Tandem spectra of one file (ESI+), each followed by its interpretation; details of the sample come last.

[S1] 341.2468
55.0550	20 C4H7+
57.0343	23 C3H5O+
57.0706	100 C4H9+
67.0549	28 C5H7+
69.0705	24 C5H9+
71.0862	62 C5H11+
81.0704	34 C6H9+
85.1017	30 C6H13+
95.0859	42 C7H11+
341.2468	29 precursor
Tentative composition C23H33O2+. Estimated probability 0.57. Elutes at 3.1 min.

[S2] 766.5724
57.0707	10 C4H9+
67.0549	13 C5H7+
81.0705	10 C6H9+
86.0970	29 C5H12N+
91.0547	15 C7H7+
125.0000	21 C2H6O4P+
184.0735	100 C5H15NO4P+
623.5030	11
624.5064	24
625.5147	11
[M+H]+ of PC O-36:5, C44H80NO7P (rule-based lipid annotation). Elutes at 3.8 min.

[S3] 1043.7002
86.0969	41 C5H12N+
104.1073	57 C5H14NO+
124.9999	25 C2H6O4P+
184.0733	100 C5H15NO4P+
185.0768	6
496.3395	11
520.3395	7
522.3552	24
523.3586	6
548.3709	8
The ion is C52H105N2O14P2+. Likely class: Glycerophospholipids. Estimated probability 0.99. Elutes at 2.9 min.

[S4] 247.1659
91.0547	7 C7H7+ (loss of C5H12N6)
95.0860	7 C7H11+ (loss of C5H8N6)
122.0716	7 C6H8N3+ (loss of C6H11N3)
124.0870	100 C6H10N3+ (loss of C6H9N3)
137.0821	12 C6H9N4+ (loss of C6H10N2)
148.0868	7 C8H10N3+ (loss of C4H9N3)
161.0820	17 C8H9N4+ (loss of C4H10N2)
179.0931	11
202.1091	7 C10H12N5+ (loss of C2H7N)
247.1669	12 precursor
The ion is C12H19N6+. Estimated probability 0.92. Elutes at 5.0 min.

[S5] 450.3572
55.0550	5 C4H7+
60.0815	9 C3H10N+
67.0549	6 C5H7+
69.0705	6 C5H9+
81.0704	7 C6H9+
85.0289	100 C4H5O2+
95.0859	7 C7H11+
184.0733	8
311.2574	4
450.3572	41 precursor
Fragments are those of a acylcarnitine. Mass fits CAR 20:3, C27H47NO4, as [M+H]+. Elutes at 2.9 min.

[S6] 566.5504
57.0707	9
81.0707	7 C6H9+
82.0657	24 C5H8N+
95.0859	8 C7H11+
184.0735	16
264.2684	100 C18H34N+
265.2725	12
282.2779	18
310.3105	8
548.5407	12
Tentative: Cer 18:1;O2/18:0 (C36H71NO3, [M+H]+). (ceramide). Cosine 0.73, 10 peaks. Elutes at 4.8 min.

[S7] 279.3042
55.0550	61 C4H7+
57.0706	61 C4H9+
67.0549	24 C5H7+
69.0705	100 C5H9+
71.0861	33 C5H11+
81.0704	26 C6H9+ (loss of C14H30)
83.0860	72 C6H11+ (loss of C14H28)
97.1016	83 C7H13+ (loss of C13H26)
111.1171	38 C8H15+ (loss of C12H24)
149.0234	40
The ion is C20H39+. Estimated probability 1.00. Elutes at 3.4 min.

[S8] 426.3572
57.0342	2
60.0815	9 C3H10N+
81.0705	3
85.0289	100 C4H5O2+
86.0322	5
95.0860	3
144.1018	3
184.0734	5
424.3422	11
426.3575	33 precursor
The ion is C25H48NO4+. Likely class: Fatty Acyls. Estimated probability 1.00. Elutes at 2.9 min.

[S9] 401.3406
57.0706	14 C4H9+
67.0549	14 C5H7+
69.0705	17 C5H9+
79.0547	10 C6H7+
81.0705	35 C6H9+
83.0860	11 C6H11+
93.0703	10 C7H9+
95.0860	37 C7H11+
184.0730	13
401.3404	100 precursor
Level 3: C27H44O2 | [M+H]+ | 7-Oxocholesterol or isomer | C1CC2C(C(=O)C=C3CC(O)CCC32C)C2CCC(C(C)CCCC(C)C)C12C. (Lipids and lipid-like molecules > Steroids and steroid derivatives). Elutes at 5.2 min.

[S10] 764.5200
60.0815	6 C3H10N+
71.0736	4
86.0969	34 C5H12N+
87.1002	1
91.0546	1
98.9845	4
104.1074	2
125.0000	23 C2H6O4P+
184.0734	100 C5H15NO4P+
185.0769	4
The ion is C43H75NO8P+. Likely class: Glycerophospholipids. Estimated probability 0.99. Elutes at 3.2 min.

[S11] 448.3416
60.0816	17 C3H10N+
67.0549	12 C5H7+
79.0548	8 C6H7+
81.0704	14 C6H9+
85.0289	100 C4H5O2+
86.0322	9
93.0703	8 C7H9+
95.0860	9 C7H11+
446.3744	11
448.3419	60 precursor
Lipid CAR 20:4 (C27H45NO4, [M+H]+), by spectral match. (acylcarnitine). Elutes at 2.9 min.

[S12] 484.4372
57.0706	16 C4H9+
60.0815	11 C3H10N+
62.0608	15 C2H8NO+
71.0862	10 C5H11+
85.0289	100 C4H5O2+
95.0860	6 C7H11+
341.3047	9
342.3081	53
343.3107	7
484.4359	40 precursor
CAR 22:0, C29H57NO4, [M+H]+; acylcarnitine by its class-specific fragments. Branching and the place of the chain on the backbone are not determined. Elutes at 3.2 min.

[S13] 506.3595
60.0815	16 C3H10N+
71.0736	12
86.0969	70 C5H12N+
98.9846	7 H4O4P+
104.1074	100 C5H14NO+
125.0000	46 C2H6O4P+
181.0262	8 C5H10O5P+
184.0735	44 C5H15NO4P+
365.3047	11 C23H41O3+ (loss of C3H12NO3P)
506.3604	56 precursor
C26H53NO6P+; most likely C26H52NO6P as [M+H]+. No structure assigned. Likely class: Glycerophospholipids. Estimated probability 0.93. Elutes at 2.9 min.

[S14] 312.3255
55.0550	7 C4H7+
57.0707	19 C4H9+
69.0705	10 C5H9+
71.0862	8 C5H11+
81.0704	7 C6H9+
83.0861	7 C6H11+
88.0762	12 C4H10NO+
95.0859	7 C7H11+
102.0917	8 C5H12NO+
312.3257	100 precursor
The ion is C20H42NO+. May be an in-source fragment. Estimated probability 0.95. Elutes at 3.4 min.

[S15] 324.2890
55.0550	16 C4H7+
62.0608	100 C2H8NO+
67.0549	32 C5H7+
69.0705	17 C5H9+
79.0548	16 C6H7+
81.0705	35 C6H9+
93.0704	19 C7H9+
95.0860	27 C7H11+
293.2109	49
324.2887	23 precursor
Lipid: NAE 18:2 (C20H37NO2, [M+H]+). Elutes at 3.0 min.

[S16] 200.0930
66.0344	22 C4H4N+ (loss of C6H6N4)
91.0546	13 C7H7+ (loss of C3H3N5)
93.0452	16 C5H5N2+ (loss of C5H5N3)
118.0401	26 C6H4N3+ (loss of C4H6N2)
120.0557	34 C6H6N3+ (loss of C4H4N2)
133.0636	14 C7H7N3+•
159.0666	21 C8H7N4+ (loss of C2H3N)
160.0744	28 C8H8N4+•
161.0821	100 C8H9N4+ (loss of C2HN)
200.0930	38 precursor
Tentative composition C10H10N5+. Another ion of the same compound would help confirm this. Estimated probability 0.56. Elutes at 5.0 min.

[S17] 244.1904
55.0550	87 C4H7+ (loss of C9H19NO3)
69.0705	74 C5H9+ (loss of C8H17NO3)
81.0705	81 C6H9+ (loss of C7H17NO3)
83.0861	100 C6H11+ (loss of C7H15NO3)
95.0860	46 C7H11+ (loss of C6H15NO3)
97.1016	75 C7H13+ (loss of C6H13NO3)
107.0859	43 C8H11+ (loss of C5H15NO3)
121.1014	41 C9H13+ (loss of C4H13NO3)
163.1481	87 C12H19+ (loss of CH7NO3)
181.1587	86 C12H21O+ (loss of CH5NO2)
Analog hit: Brassylic acid | O=C(O)CCCCCCCCCCCC(=O)O | [M+H]+ | delta -0.9840 | +HN -O. Ion C13H26NO3+, neutral C13H25NO3. Probably O replaced by NH (such as acid to amide); the site is not known. Treat the relationship as a lead only. Elutes at 3.2 min.

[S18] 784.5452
60.0815	6 C3H10N+
71.0736	3
86.0969	32 C5H12N+
87.1002	3
98.9846	4
104.1073	3
125.0000	22 C2H6O4P+
184.0734	100 C5H15NO4P+
185.0770	9
186.0779	3
Tentative composition C43H79NO9P+. Elutes at 3.6 min.

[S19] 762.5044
60.0815	6 C3H10N+
67.0549	6 C5H7+
79.0548	5 C6H7+
81.0704	5 C6H9+
86.0969	31 C5H12N+
91.0547	8 C7H7+
125.0000	21
184.0734	100
185.0770	6
621.4874	5 C39H66NaO4+ (loss of C2H8NO4P)
The ion is C41H74NNaO8P+. Likely class: Glycerophospholipids. Another ion of the same compound would help confirm this. Estimated probability 0.91. Elutes at 3.4 min.

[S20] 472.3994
57.0342	2
60.0815	11 C3H10N+
69.0705	2
85.0289	100 C4H5O2+
86.0322	5
144.1019	3
145.0497	2
184.0735	3
470.3827	2
472.3995	42 precursor
Level 3: CAR 20:0;O | C27H53NO5 | [M+H]+. Elutes at 3.0 min.

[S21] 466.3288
55.0550	13 C4H7+
57.0707	12 C4H9+
84.0813	33 C5H10N+
85.0289	16 C4H5O2+
155.0106	11 C3H8O5P+
294.3153	100 C20H40N+ (loss of C3H9O6P)
295.3182	21
312.3258	45 C20H42NO+ (loss of C3H7O5P)
448.3187	39 C23H47NO5P+ (loss of H2O)
466.3290	75 precursor
C23H49NO6P+; most likely C23H48NO6P as [M+H]+. No structure assigned. Likely class: Glycerophospholipids. Estimated probability 0.95. Elutes at 3.0 min.

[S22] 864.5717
60.0815	7 C3H10N+
71.0735	4
86.0969	34 C5H12N+
87.1001	1
98.9845	4
104.1074	4
125.0000	24
184.0734	100
185.0769	4
864.5722	1 precursor
The ion is C46H84NNaO10P+. Another ion of the same compound would help confirm this. Estimated probability 0.92. Elutes at 3.3 min.

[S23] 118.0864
58.0658	16 C3H8N+ (loss of C2H4O2)
59.0611	4
59.0737	15
72.0814	8 C4H10N+ (loss of CH2O2)
73.0291	4 C3H5O2+ (loss of C2H7N)
75.0559	5
79.0297	3
91.0546	6
93.0452	5
118.0864	100 precursor
The ion is C5H12NO2+. Estimated probability 0.99. Elutes at 5.5 min.

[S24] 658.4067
60.0815	6 C3H10N+
71.0736	4
81.0340	1
86.0969	33 C5H12N+
98.9846	3
104.1073	3
125.0000	22
184.0734	100
185.0770	4
658.4071	3 precursor
The ion is C32H62NNaO9P+. Likely class: Glycerophospholipids. Another ion of the same compound would help confirm this. Estimated probability 0.92. Elutes at 3.0 min.

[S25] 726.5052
57.0706	8 C4H9+
67.0549	8 C5H7+
81.0704	7 C6H9+
86.0969	32 C5H12N+
91.0546	10 C7H7+
105.0702	7 C8H9+
124.9999	22 C2H6O4P+
184.0734	100 C5H15NO4P+
341.3046	15
585.4884	9 C38H65O4+ (loss of C2H8NO4P)
The ion is C40H73NO8P+. Likely class: Glycerophospholipids. Estimated probability 0.99. Elutes at 3.4 min.

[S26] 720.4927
60.0815	6 C3H10N+
67.0549	4 C5H7+
86.0970	27 C5H12N+
91.0547	4
104.1072	3
125.0000	21 C2H6O4P+
184.0734	100 C5H15NO4P+
185.0770	8
282.2785	4
385.2733	7
Tentative composition C41H71NO7P+. Likely class: Glycerophospholipids. Estimated probability 0.75. Elutes at 3.7 min.

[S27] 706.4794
60.0815	7 C3H10N+
67.0549	8 C5H7+
79.0548	10 C6H7+
86.0969	31 C5H12N+
91.0546	11 C7H7+
105.0702	7 C8H9+
125.0000	22 C2H6O4P+
184.0734	100 C5H15NO4P+
185.0769	7
343.2263	14 C15H36O6P+
ether phosphatidylcholine; PC O-32:7; C40H68NO7P; [M+H]+. Elutes at 3.3 min.

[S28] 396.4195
57.0707	11 C4H9+
71.0861	3 C5H11+
74.0971	4 C4H12N+
81.0706	3 C6H9+
88.0761	3 C4H10NO+
130.1592	19 C8H20N+
184.0731	4
284.2928	4
340.3571	7 C22H46NO+ (loss of C4H8)
396.4196	100 precursor
C26H54NO+; most likely C26H53NO as [M+H]+. No structure assigned. Estimated probability 0.91. Elutes at 4.0 min.
Chance of each structure for C26H53NO [M+H]+: N,N-dibutyloctadecanamide, CCCCCCCCCCCCCCCCCC(=O)N(CCCC)CCCC: 0.21 | N,N-bis(2-methylpropyl)octadecanamide, CCCCCCCCCCCCCCCCCC(=O)N(CC(C)C)CC(C)C: 0.04 | other: 0.75

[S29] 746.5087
67.0549	11 C5H7+
79.0548	10 C6H7+
81.0704	8 C6H9+
86.0969	30 C5H12N+
91.0547	15 C7H7+
93.0703	9 C7H9+
105.0703	8 C8H9+
125.0000	20
184.0734	100
383.2578	14
The ion is C41H74NNaO7P+. Likely class: Glycerophospholipids. Another ion of the same compound would help confirm this. Estimated probability 0.96. Elutes at 3.4 min.

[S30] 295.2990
55.0550	57 C4H7+
57.0707	74 C4H9+
67.0549	82 C5H7+
69.0705	81 C5H9+
71.0861	56 C5H11+
81.0705	100 C6H9+
83.0860	62 C6H11+
95.0860	100 C7H11+
97.1016	63 C7H13+ (loss of C13H26O)
109.1015	59 C8H13+ (loss of C12H26O)
The ion is C20H39O+. Estimated probability 0.99. Elutes at 3.2 min.

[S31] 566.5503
82.0657	19 C5H8N+
184.0727	9
252.2691	9 C17H34N+
264.2683	100 C18H34N+
265.2717	16
281.2944	7
282.2780	27
283.2826	7
310.3096	24
548.5430	11 C36H70NO2+ (loss of H2O)
C36H72NO3+; most likely C36H71NO3 as [M+H]+. No structure assigned. Likely class: Sphingolipids. Estimated probability 0.99. Elutes at 4.3 min.

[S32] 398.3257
57.0342	2
60.0815	7 C3H10N+
69.0705	2
73.0290	5 C3H5O2+
83.0861	2
85.0289	100 C4H5O2+
86.0322	4
144.1020	2
339.2526	7
398.3262	41 precursor
CAR 16:1, C23H43NO4, [M+H]+; acylcarnitine by its class-specific fragments. Elutes at 2.8 min.

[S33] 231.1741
67.0548	40 C5H7+ (loss of C11H16O)
79.0547	44 C6H7+ (loss of C10H16O)
91.0546	61 C7H7+ (loss of C9H16O)
93.0703	44 C7H9+ (loss of C9H14O)
117.0700	45 C9H9+ (loss of C7H14O)
119.0860	51 C9H11+ (loss of C7H12O)
131.0856	43 C10H11+ (loss of C6H12O)
148.0866	52
213.1638	49 C16H21+ (loss of H2O)
231.1741	100 precursor
The ion is C16H23O+. Estimated probability 0.99. Elutes at 4.5 min.

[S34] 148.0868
66.0345	17 C4H4N+ (loss of C4H6N2)
67.0298	51 C3H3N2+ (loss of C5H7N)
68.0502	14 C4H6N+ (loss of C4H4N2)
81.0453	11 C4H5N2+ (loss of C4H5N)
107.0607	64 C6H7N2+ (loss of C2H3N)
108.0572	11
108.0688	36 C6H8N2+•
122.0714	23 C6H8N3+ (loss of C2H2)
123.9646	13
148.0869	100 precursor
The ion is C8H10N3+. Estimated probability 0.92. Elutes at 4.0 min.

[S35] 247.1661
79.0549	7 C6H7+ (loss of C6H12N6)
81.0704	11 C6H9+ (loss of C6H10N6)
91.0545	8 C7H7+ (loss of C5H12N6)
95.0860	8 C7H11+ (loss of C5H8N6)
124.0871	100 C6H10N3+ (loss of C6H9N3)
137.0823	11 C6H9N4+ (loss of C6H10N2)
148.0870	8 C8H10N3+ (loss of C4H9N3)
161.0821	12 C8H9N4+ (loss of C4H10N2)
179.0928	10
247.1680	12 precursor
The ion is C12H19N6+. Estimated probability 0.92. Elutes at 4.6 min.

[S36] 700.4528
60.0815	7 C3H10N+
71.0736	4
86.0969	33 C5H12N+
87.1002	2
98.9846	3
104.1074	3
125.0000	22
184.0734	100
185.0770	6
700.4536	2 precursor
The ion is C35H68NNaO9P+. Likely class: Glycerophospholipids. Another ion of the same compound would help confirm this. Estimated probability 0.94. Elutes at 3.1 min.

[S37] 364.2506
55.0550	14 C4H7+
67.0549	17 C5H7+
69.0705	14 C5H9+
81.0705	18 C6H9+
83.0861	9 C6H11+
85.0289	36 C4H5O2+
95.0860	15 C7H11+
126.0221	20 C2H8NO3S+
164.0375	10 C5H10NO3S+
364.2516	100 precursor
Formula C18H37NO4S ([M+H]+), rings plus double bonds: 1. No structure assigned. Elutes at 2.9 min.

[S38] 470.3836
60.0815	11 C3H10N+
67.0549	3
69.0705	3
81.0705	4
85.0289	100 C4H5O2+
86.0322	4
95.0859	4
144.1019	3
145.0494	3
470.3838	48 precursor
Level 3: CAR 20:1;O | C27H51NO5 | [M+H]+. Elutes at 2.9 min.

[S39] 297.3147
55.0550	61 C4H7+
57.0707	57 C4H9+
67.0550	29 C5H7+
69.0706	100 C5H9+
71.0862	40 C5H11+
81.0704	34 C6H9+
83.0861	67 C6H11+
95.0860	35 C7H11+
97.1017	77 C7H13+
111.1171	39 C8H15+ (loss of C12H26O)
The ion is C20H41O+. Estimated probability 1.00. Elutes at 3.2 min.
Chance of each structure for C20H40O [M+H]+: phytol, CC(=CCO)CCCC(C)CCCC(C)CCCC(C)C: 0.30 | other: 0.70

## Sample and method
Source: Mus musculus
Mass spectrometer: Q Exactive
Sample metadata: material: heart slices; latitude and longitude as deposited: 35.19 N, 97.44 W; extract: methanol-water (1:1); method: C8 column, positive mode, Q Exactive
Data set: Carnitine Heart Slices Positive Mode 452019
